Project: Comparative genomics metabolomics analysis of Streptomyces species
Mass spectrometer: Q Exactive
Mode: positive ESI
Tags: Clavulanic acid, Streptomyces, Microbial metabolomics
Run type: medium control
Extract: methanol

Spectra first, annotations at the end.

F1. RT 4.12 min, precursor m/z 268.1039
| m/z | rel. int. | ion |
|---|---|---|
| 70.066 | 40 | C4H8N+ |
| 71.050 | 116 | C4H7O+ |
| 75.044 | 26 |  |
| 81.034 | 26 |  |
| 85.065 | 31 |  |
| 89.060 | 125 | C4H9O2+ |
| 99.045 | 16 |  |
| 103.076 | 44 | C5H11O2+ |
| 107.050 | 36 |  |
| 112.076 | 23 |  |
| 113.060 | 15 |  |
| 117.055 | 30 |  |
| 124.039 | 27 |  |
| 136.062 | 286 | C5H6N5+ |
| 144.066 | 17 |  |
| 145.086 | 50 | C7H13O3+ |
| 152.057 | 999 | C5H6N5O+ |
| 153.041 | 49 | C5H5N4O2+ |
| 160.112 | 12 |  |
| 178.086 | 15 |  |
| 186.092 | 10 |  |
| 188.107 | 39 |  |
| 202.072 | 12 |  |
| 222.077 | 11 |  |
| 238.080 | 28 |  |
| 250.108 | 25 |  |
F2. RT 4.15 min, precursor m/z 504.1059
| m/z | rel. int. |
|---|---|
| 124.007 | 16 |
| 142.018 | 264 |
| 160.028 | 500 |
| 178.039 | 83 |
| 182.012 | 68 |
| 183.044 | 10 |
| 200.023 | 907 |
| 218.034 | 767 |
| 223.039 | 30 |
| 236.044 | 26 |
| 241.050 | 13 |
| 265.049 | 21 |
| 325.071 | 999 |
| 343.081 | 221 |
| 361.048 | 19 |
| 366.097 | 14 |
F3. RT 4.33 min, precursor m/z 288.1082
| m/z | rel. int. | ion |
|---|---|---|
| 72.082 | 29 |  |
| 81.034 | 10 |  |
| 84.045 | 813 | C4H6NO+ |
| 85.048 | 359 |  |
| 86.097 | 60 | C5H12N+ |
| 97.029 | 116 | C5H5O2+ |
| 98.060 | 14 |  |
| 109.029 | 27 |  |
| 116.071 | 87 | C5H10NO2+ |
| 117.074 | 57 |  |
| 128.071 | 70 | C6H10NO2+ |
| 144.066 | 999 | C6H10NO3+ |
| 145.069 | 787 |  |
| 156.066 | 46 | C7H10NO3+ |
| 164.071 | 26 |  |
| 168.065 | 21 |  |
| 185.165 | 37 |  |
| 192.065 | 48 | C10H10NO3+ (loss of C2H8O4) |
| 240.087 | 14 |  |
| 252.087 | 84 | C12H14NO5+ (loss of 2 H2O) |
| 270.097 | 31 |  |
F4. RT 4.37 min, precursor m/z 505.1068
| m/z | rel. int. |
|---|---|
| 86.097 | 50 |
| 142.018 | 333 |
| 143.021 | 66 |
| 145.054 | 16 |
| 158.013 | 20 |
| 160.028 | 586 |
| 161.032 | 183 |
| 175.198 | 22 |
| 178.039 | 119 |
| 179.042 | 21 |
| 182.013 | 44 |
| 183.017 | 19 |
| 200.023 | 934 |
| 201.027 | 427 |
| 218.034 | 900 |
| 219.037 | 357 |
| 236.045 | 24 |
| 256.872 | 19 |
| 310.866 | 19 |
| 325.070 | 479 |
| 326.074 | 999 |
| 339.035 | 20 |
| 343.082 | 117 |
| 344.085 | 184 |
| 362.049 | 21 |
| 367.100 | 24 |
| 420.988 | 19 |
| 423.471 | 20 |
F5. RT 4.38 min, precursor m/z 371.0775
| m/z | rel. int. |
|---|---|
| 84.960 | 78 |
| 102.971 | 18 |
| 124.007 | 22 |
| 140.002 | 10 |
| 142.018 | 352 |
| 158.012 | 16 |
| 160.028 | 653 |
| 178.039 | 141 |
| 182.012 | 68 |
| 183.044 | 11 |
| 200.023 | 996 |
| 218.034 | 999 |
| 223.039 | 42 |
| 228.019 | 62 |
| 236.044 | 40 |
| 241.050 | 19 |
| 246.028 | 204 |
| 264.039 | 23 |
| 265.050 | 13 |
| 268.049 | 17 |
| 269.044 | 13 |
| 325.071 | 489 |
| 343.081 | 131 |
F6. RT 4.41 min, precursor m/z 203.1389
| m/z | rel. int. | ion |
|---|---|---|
| 72.081 | 199 | C4H10N+ |
| 86.097 | 999 | C5H12N+ |
| 132.102 | 194 | C6H14NO2+ (loss of C3H5NO) |
| 143.118 | 41 | C7H15N2O+ (loss of C2H4O2) |
| 203.139 | 21 | C9H19N2O3+ precursor |
F7. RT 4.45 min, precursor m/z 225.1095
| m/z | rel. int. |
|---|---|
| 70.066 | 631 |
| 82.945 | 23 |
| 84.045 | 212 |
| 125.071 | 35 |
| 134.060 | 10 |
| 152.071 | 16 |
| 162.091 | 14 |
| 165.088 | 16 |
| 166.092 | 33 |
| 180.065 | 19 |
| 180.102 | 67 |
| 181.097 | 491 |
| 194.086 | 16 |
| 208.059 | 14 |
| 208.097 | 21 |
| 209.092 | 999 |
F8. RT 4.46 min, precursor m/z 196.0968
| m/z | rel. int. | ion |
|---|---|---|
| 91.055 | 195 | C7H7+ benzyl/tropylium |
| 107.049 | 15 | C7H7O+ hydroxybenzyl |
| 109.065 | 10 | C7H9O+ from *Cc1ccc(O)cc1 |
| 112.076 | 11 |  |
| 119.049 | 298 | C8H7O+ (loss of C2H7NO2) |
| 136.076 | 999 | C8H10NO+ tyrosine immonium |
| 137.060 | 564 | C8H9O2+ (loss of C2H5NO) |
| 147.044 | 115 | C9H7O2+ (loss of CH7NO) |
| 151.075 | 16 | C9H11O2+ (loss of CH3NO) |
| 179.070 | 204 | C10H11O3+ (loss of NH3) |
| 196.095 | 43 |  |
F9. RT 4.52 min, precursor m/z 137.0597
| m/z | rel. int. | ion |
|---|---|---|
| 79.055 | 60 | C6H7+ (loss of C2H2O2) |
| 81.034 | 60 | C5H5O+ (loss of C3H4O) |
| 81.070 | 157 | C6H9+ (loss of C2O2) |
| 91.055 | 177 | C7H7+ (loss of CH2O2) |
| 92.058 | 111 |  |
| 93.070 | 44 | C7H9+ (loss of CO2) |
| 94.041 | 73 | C6H6O+• |
| 94.065 | 13 |  |
| 95.013 | 9 | C5H3O2+ (loss of C3H6) |
| 95.050 | 67 | C6H7O+ (loss of C2H2O) |
| 95.086 | 17 |  |
| 105.070 | 12 |  |
| 106.074 | 48 |  |
| 107.049 | 83 | C7H7O+ (loss of CH2O) |
| 108.021 | 14 |  |
| 109.029 | 46 | C6H5O2+ (loss of C2H4) |
| 109.065 | 142 | C7H9O+ (loss of CO) |
| 109.102 | 7 |  |
| 110.035 | 54 |  |
| 110.060 | 7 |  |
| 111.044 | 10 | C6H7O2+ (loss of C2H2) |
| 119.036 | 46 |  |
| 119.049 | 39 | C8H7O+ (loss of H2O) |
| 120.045 | 21 |  |
| 120.053 | 54 |  |
| 121.029 | 113 | C7H5O2+ (loss of CH4) |
| 122.036 | 78 | C7H6O2+• |
| 127.039 | 10 |  |
| 137.060 | 999 | C8H9O2+ precursor |
F10. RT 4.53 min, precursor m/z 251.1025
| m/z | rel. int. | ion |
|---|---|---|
| 84.045 | 25 |  |
| 85.040 | 11 |  |
| 87.056 | 55 | C3H7N2O+ |
| 88.040 | 267 | C3H6NO2+ |
| 91.055 | 42 | C7H7+ |
| 99.056 | 16 |  |
| 107.049 | 295 | C7H7O+ |
| 110.071 | 10 |  |
| 119.049 | 47 | C8H7O+ |
| 121.065 | 18 |  |
| 127.050 | 13 |  |
| 128.050 | 16 |  |
| 135.068 | 13 |  |
| 136.076 | 477 | C8H10NO+ |
| 145.061 | 105 | C5H9N2O3+ |
| 146.060 | 999 | C9H8NO+ |
| 147.003 | 13 |  |
| 153.040 | 11 |  |
| 160.076 | 68 | C10H10NO+ (loss of C2H5NO3) |
| 173.071 | 14 |  |
| 176.071 | 20 |  |
| 178.086 | 75 | C10H12NO2+ (loss of C2H3NO2) |
| 188.070 | 25 |  |
| 188.972 | 13 |  |
| 204.959 | 15 |  |
| 205.098 | 24 |  |
| 216.066 | 24 |  |
| 222.969 | 21 |  |
| 223.108 | 200 | C11H15N2O3+ (loss of CO) |
| 233.092 | 42 | C12H13N2O3+ (loss of H2O) |
| 251.103 | 277 | C12H15N2O4+ precursor |
F11. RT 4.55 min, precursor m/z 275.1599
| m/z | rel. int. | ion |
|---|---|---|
| 84.045 | 101 | C4H6NO+ |
| 86.097 | 999 | C5H12N+ |
| 114.055 | 35 |  |
| 116.071 | 164 | C5H10NO2+ |
| 130.050 | 128 | C5H8NO3+ |
| 145.049 | 33 |  |
| 162.076 | 579 | C6H12NO4+ |
| 229.154 | 14 |  |
| 275.160 | 88 | C12H23N2O5+ precursor |
F12. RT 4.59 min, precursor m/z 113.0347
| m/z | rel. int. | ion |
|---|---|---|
| 70.029 | 348 | C3H4NO+ (loss of HNCO) |
| 70.066 | 6 |  |
| 71.050 | 57 |  |
| 81.034 | 17 |  |
| 83.050 | 16 |  |
| 85.011 | 34 |  |
| 85.029 | 96 |  |
| 85.065 | 26 |  |
| 95.013 | 68 |  |
| 95.024 | 33 | C4H3N2O+ (loss of H2O) |
| 95.050 | 80 |  |
| 96.008 | 266 | C4H2NO2+ (loss of NH3) |
| 113.035 | 999 | C4H5N2O2+ precursor |
F13. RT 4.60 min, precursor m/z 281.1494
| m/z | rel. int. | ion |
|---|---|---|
| 72.081 | 355 | C4H10N+ valine immonium |
| 91.055 | 121 | C7H7+ benzyl/tropylium |
| 116.071 | 12 | C5H10NO2+ from *NC(C(=O)O)C(C)C |
| 118.086 | 16 | C5H12NO2+ from *NC(C(=O)O)C(C)C |
| 119.049 | 117 | C8H7O+ |
| 121.065 | 23 | C8H9O+ |
| 136.076 | 999 | C8H10NO+ tyrosine immonium |
| 165.055 | 27 | C9H9O3+ |
| 182.081 | 50 | C9H12NO3+ (loss of C5H9NO) |
| 199.080 | 15 |  |
| 217.090 | 11 |  |
| 235.144 | 27 | C13H19N2O2+ (loss of CH2O2) |
| 236.128 | 11 | C13H18NO3+ (loss of CH3NO) |
| 264.123 | 19 | C14H18NO4+ (loss of NH3) |
| 281.149 | 60 | C14H21N2O4+ precursor |
F14. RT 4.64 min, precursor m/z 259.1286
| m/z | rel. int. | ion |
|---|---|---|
| 70.066 | 388 | C4H8N+ |
| 81.034 | 18 |  |
| 84.045 | 96 | C4H6NO+ |
| 88.040 | 60 | C3H6NO2+ |
| 102.055 | 347 | C4H8NO2+ |
| 110.024 | 12 |  |
| 113.024 | 43 | C5H5O3+ |
| 113.035 | 70 | C4H5N2O2+ |
| 120.081 | 16 |  |
| 121.065 | 12 |  |
| 125.071 | 94 | C6H9N2O+ |
| 130.086 | 999 | C6H12NO2+ |
| 136.039 | 12 |  |
| 139.050 | 27 |  |
| 139.087 | 13 |  |
| 144.066 | 17 |  |
| 148.060 | 78 | C5H10NO4+ |
| 153.066 | 25 |  |
| 167.045 | 14 |  |
| 167.082 | 18 |  |
| 177.929 | 28 |  |
| 181.061 | 71 | C8H9N2O3+ (loss of C3H10O2) |
| 182.081 | 18 |  |
| 185.092 | 152 | C8H13N2O3+ (loss of C3H6O2) |
| 187.018 | 34 |  |
| 195.076 | 46 | C9H11N2O3+ (loss of C2H8O2) |
| 195.940 | 17 |  |
| 199.108 | 49 | C9H15N2O3+ (loss of C2H4O2) |
| 209.056 | 44 |  |
| 209.092 | 26 |  |
| 210.076 | 331 | C10H12NO4+ (loss of CH7NO) |
| 227.066 | 17 |  |
| 227.102 | 135 | C10H15N2O4+ (loss of CH4O) |
| 241.118 | 15 |  |
| 242.102 | 16 |  |
| 259.129 | 140 | C11H19N2O5+ precursor |
F15. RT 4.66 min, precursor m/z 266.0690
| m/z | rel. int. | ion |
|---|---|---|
| 86.006 | 33 |  |
| 86.990 | 22 |  |
| 88.040 | 67 | C3H6NO2+ |
| 89.006 | 72 | C3H5OS+ |
| 98.060 | 27 |  |
| 102.985 | 28 |  |
| 107.016 | 232 | C3H7O2S+ |
| 113.024 | 90 | C5H5O3+ |
| 114.001 | 82 | C4H4NOS+ |
| 114.055 | 18 |  |
| 117.001 | 156 | C4H5O2S+ |
| 128.017 | 33 |  |
| 132.011 | 122 | C4H6NO2S+ |
| 135.011 | 30 |  |
| 136.062 | 48 |  |
| 138.001 | 72 | C6H4NOS+ |
| 144.995 | 42 | C5H5O3S+ |
| 149.027 | 999 | C5H9O3S+ |
| 156.011 | 196 | C6H6NO2S+ |
| 156.065 | 18 |  |
| 158.081 | 38 |  |
| 163.006 | 52 | C5H7O4S+ |
| 174.022 | 125 | C6H8NO3S+ (loss of C3H8O3) |
| 177.022 | 731 | C6H9O4S+ (loss of C3H7NO2) |
| 184.006 | 277 | C7H6NO3S+ (loss of C2H10O3) |
| 184.097 | 24 |  |
| 188.037 | 45 | C7H10NO3S+ (loss of C2H6O3) |
| 202.017 | 435 | C7H8NO4S+ (loss of C2H8O2) |
| 202.070 | 48 |  |
| 202.108 | 102 | C9H16NO4+ (loss of O2S) |
| 216.033 | 32 |  |
| 220.064 | 104 | C8H14NO4S+ (loss of CH2O2) |
| 234.042 | 33 |  |
| 248.104 | 19 |  |
| 249.043 | 74 | C9H13O6S+ (loss of NH3) |
| 266.069 | 164 | C9H16NO6S+ precursor |
F16. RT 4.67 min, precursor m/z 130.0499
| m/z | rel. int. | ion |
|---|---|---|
| 70.029 | 633 | C3H4NO+ (loss of C2H4O2) |
| 70.066 | 174 |  |
| 71.050 | 81 | C4H7O+ (loss of CHNO2) |
| 74.024 | 13 |  |
| 74.061 | 11 |  |
| 74.097 | 10 |  |
| 78.998 | 11 |  |
| 82.037 | 27 |  |
| 84.045 | 797 | C4H6NO+ (loss of CH2O2) |
| 84.081 | 304 |  |
| 85.029 | 822 | C4H5O2+ (loss of CH3NO) |
| 87.045 | 10 |  |
| 88.076 | 48 |  |
| 97.008 | 71 |  |
| 98.024 | 999 | C4H4NO2+ (loss of CH4O) |
| 102.055 | 15 |  |
| 102.092 | 15 |  |
| 110.032 | 19 |  |
| 112.037 | 29 |  |
| 112.076 | 34 |  |
| 113.024 | 998 | C5H5O3+ (loss of NH3) |
| 120.024 | 15 |  |
| 130.050 | 812 | C5H8NO3+ precursor |
F17. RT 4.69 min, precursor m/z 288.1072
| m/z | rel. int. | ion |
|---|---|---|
| 72.081 | 200 | C4H10N+ |
| 81.034 | 105 | C5H5O+ |
| 84.045 | 425 | C4H6NO+ |
| 86.097 | 105 | C5H12N+ |
| 96.045 | 29 |  |
| 97.029 | 651 | C5H5O2+ |
| 98.061 | 90 | C5H8NO+ |
| 109.029 | 123 | C6H5O2+ |
| 116.071 | 51 | C5H10NO2+ |
| 127.039 | 56 | C6H7O3+ |
| 128.071 | 368 | C6H10NO2+ |
| 141.055 | 88 | C7H9O3+ |
| 144.066 | 999 | C6H10NO3+ |
| 145.069 | 34 |  |
| 153.971 | 35 |  |
| 156.066 | 216 | C7H10NO3+ |
| 157.966 | 69 |  |
| 164.070 | 160 | C9H10NO2+ |
| 168.065 | 64 | C8H10NO3+ |
| 168.958 | 39 |  |
| 171.149 | 50 |  |
| 175.977 | 36 |  |
| 180.065 | 28 |  |
| 181.966 | 40 |  |
| 185.165 | 55 |  |
| 186.969 | 25 |  |
| 189.123 | 26 |  |
| 192.065 | 219 | C10H10NO3+ (loss of C2H8O4) |
| 199.976 | 75 |  |
| 215.971 | 62 |  |
| 217.987 | 26 |  |
| 224.091 | 57 |  |
| 240.086 | 113 |  |
| 252.087 | 390 | C12H14NO5+ (loss of 2 H2O) |
| 270.097 | 170 | C12H16NO6+ (loss of H2O) |
| 288.109 | 31 | C12H18NO7+ precursor |
F18. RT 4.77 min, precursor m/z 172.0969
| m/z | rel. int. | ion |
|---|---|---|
| 70.066 | 172 |  |
| 71.050 | 102 | C4H7O+ |
| 74.061 | 40 | C3H8NO+ (loss of C5H6O2) |
| 80.050 | 347 | C5H6N+ (loss of C3H8O3) |
| 81.034 | 41 |  |
| 82.066 | 56 | C5H8N+ (loss of C3H6O3) |
| 84.045 | 146 | C4H6NO+ (loss of C4H8O2) |
| 84.081 | 145 | C5H10N+ (loss of C3H4O3) |
| 85.029 | 38 | C4H5O2+ (loss of C4H9NO) |
| 86.061 | 42 |  |
| 88.040 | 241 | C3H6NO2+ (loss of C5H8O) |
| 94.066 | 349 | C6H8N+ (loss of C2H6O3) |
| 96.045 | 153 |  |
| 98.060 | 283 | C5H8NO+ (loss of C3H6O2) |
| 98.097 | 34 |  |
| 99.044 | 30 | C5H7O2+ (loss of C3H7NO) |
| 102.055 | 80 | C4H8NO2+ (loss of C4H6O) |
| 110.060 | 53 |  |
| 112.040 | 65 |  |
| 112.076 | 999 | C6H10NO+ (loss of C2H4O2) |
| 113.060 | 41 |  |
| 116.071 | 514 | C5H10NO2+ (loss of C3H4O) |
| 122.060 | 233 | C7H8NO+ (loss of CH6O2) |
| 126.055 | 158 | C6H8NO2+ (loss of C2H6O) |
| 126.091 | 134 |  |
| 126.128 | 74 |  |
| 128.071 | 44 | C6H10NO2+ (loss of C2H4O) |
| 130.050 | 48 |  |
| 130.086 | 128 |  |
| 139.063 | 54 |  |
| 140.035 | 30 |  |
| 140.071 | 697 | C7H10NO2+ (loss of CH4O) |
| 144.066 | 31 |  |
| 154.050 | 31 |  |
| 154.086 | 836 | C8H12NO2+ (loss of H2O) |
| 172.097 | 847 | C8H14NO3+ precursor |

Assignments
F1 (268.1039): C10H14N5O4+; most likely C10H13N5O4 as [M+H]+. No structure assigned. Likely class: Purine nucleosides. Estimated probability 0.94.
Structure candidates for C10H13N5O4 [M+H]+, most likely first: 2'-Deoxyguanosine, N=c1nc(O)c2ncn(C3CC(O)C(CO)O3)c2[nH]1 (0.20); O=c1[nH]c(NC2CC(O)C(CO)O2)nc2nc[nH]c12 (0.04); not listed (0.76)
F2 (504.1059): Unassigned.
F3 (288.1082): Composition C12H18NO7+; not identified further. Estimated probability 0.96.
F4 (505.1068): Not annotated.
F5 (371.0775): Unknown.
F6 (203.1389): C9H19N2O3+; most likely C9H18N2O3 as [M+H]+. No structure assigned. Likely class: Carboxylic acids and derivatives. Estimated probability 0.91.
Structure candidates for C9H18N2O3 [M+H]+, most likely first: Ala-Ile, CCC(C)C(NC(=O)C(C)N)C(=O)O (0.29); Leu-ala, CC(C)CC(N)C(=O)NC(C)C(=O)O (0.09); Ala-Leu, CC(C)CC(NC(=O)C(C)N)C(=O)O (0.04); not listed (0.58)
F7 (225.1095): No confident match or formula.
F8 (196.0968): Putatively Tyrosine methyl ester (C10H13NO3, [M+H]+): COC(=O)C(N)Cc1ccc(O)cc1
F9 (137.0597): Composition C8H9O2+; not identified further. Likely class: Benzene and substituted derivatives. Possibly formed in the source.
F10 (251.1025): Composition C12H15N2O4+; not identified further. Likely class: Carboxylic acids and derivatives. Estimated probability 0.97.
Structure candidates, most likely first: Cyclo-(D-seryl-tyrosyl), O=C1NC(Cc2ccc(O)cc2)C(=O)NC1CO as [M+H]+ (0.08); Ser-Tyr, NC(CO)C(=O)NC(Cc1ccc(O)cc1)C(=O)O as [M+H-H2O]+ (0.04); not listed (0.88)
F11 (275.1599): C12H23N2O5+; most likely C12H22N2O5 as [M+H]+. No structure assigned. Estimated probability 1.00.
F12 (113.0347): C4H5N2O2+; most likely C4H4N2O2 as [M+H]+. No structure assigned. Estimated probability 0.95.
Structure candidates for C4H4N2O2 [M+H]+, most likely first: Uracil, O=c1cc[nH]c(=O)[nH]1 (0.38); not listed (0.62)
F13 (281.1494): Level 2: Tyrosyl-Valine | C14H20N2O4 | [M+H]+ | CC(C)C(NC(=O)C(N)Cc1ccc(O)cc1)C(=O)O
F14 (259.1286): C11H19N2O5+; most likely C11H18N2O5 as [M+H]+. No structure assigned.
F15 (266.0690): C9H16NO6S+; most likely C9H15NO6S as [M+H]+. No structure assigned. Estimated probability 1.00.
F16 (130.0499): Composition C5H8NO3+; not identified further.
F17 (288.1072): Composition C12H18NO7+; not identified further. Estimated probability 1.00.
F18 (172.0969): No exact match. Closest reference: 3-hydroxybutyroyl homoserine, CC(O)CC(=O)NC(CCO)C(=O)O ([M+H]+ 206.1023), shifted by -34.0055 (-H2O2). Formula C8H13NO3, [M+H]+. The formula is firmer than the structure.
